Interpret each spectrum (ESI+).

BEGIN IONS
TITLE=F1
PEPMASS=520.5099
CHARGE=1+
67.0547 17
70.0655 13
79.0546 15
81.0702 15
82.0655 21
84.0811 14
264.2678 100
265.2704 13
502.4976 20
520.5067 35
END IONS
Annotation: Lipid: Cer 18:1;O2/16:0 (C34H67NO3, [M+H-H2O]+). Retention time: 6.5 min.
Peaks:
  520.5067: C34H66NO2+ (precursor)
  502.4976: C34H64NO+
  84.0811: C5H10N+
  82.0655: C5H8N+
  81.0702: C6H9+
  79.0546: C6H7+
  70.0655: C4H8N+
  67.0547: C5H7+

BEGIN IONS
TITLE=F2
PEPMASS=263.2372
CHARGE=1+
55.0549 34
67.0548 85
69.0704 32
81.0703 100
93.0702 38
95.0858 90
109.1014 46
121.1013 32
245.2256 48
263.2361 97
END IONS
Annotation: The ion is C18H31O+. Likely class: Fatty Acyls. Retention time: 6.5 min.
Peaks:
  263.2361: C18H31O+ (precursor)
  121.1013: C9H13+
  109.1014: C8H13+
  95.0858: C7H11+
  93.0702: C7H9+
  81.0703: C6H9+
  69.0704: C5H9+
  67.0548: C5H7+
  55.0549: C4H7+

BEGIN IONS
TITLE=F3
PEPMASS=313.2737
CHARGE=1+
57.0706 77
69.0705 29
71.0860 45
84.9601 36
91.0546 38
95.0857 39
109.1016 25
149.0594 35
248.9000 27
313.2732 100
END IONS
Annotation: The ion is C19H37O3+. Retention time: 6.5 min.
Peaks:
  313.2732: C19H37O3+ (precursor)
  109.1016: C8H13+
  95.0857: C7H11+
  91.0546: C7H7+
  71.0860: C5H11+
  69.0705: C5H9+
  57.0706: C4H9+

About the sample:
Species: Mus musculus
Mass spectrometer: Q Exactive Plus
Preparation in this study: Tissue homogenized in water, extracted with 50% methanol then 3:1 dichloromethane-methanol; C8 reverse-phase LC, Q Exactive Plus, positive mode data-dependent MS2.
Sample: intestine segment position: C; time: 10 days of treatment; treatment: benznidazole; health: acute Chagas disease (T. cruzi infected); material: large intestine tissue
Study: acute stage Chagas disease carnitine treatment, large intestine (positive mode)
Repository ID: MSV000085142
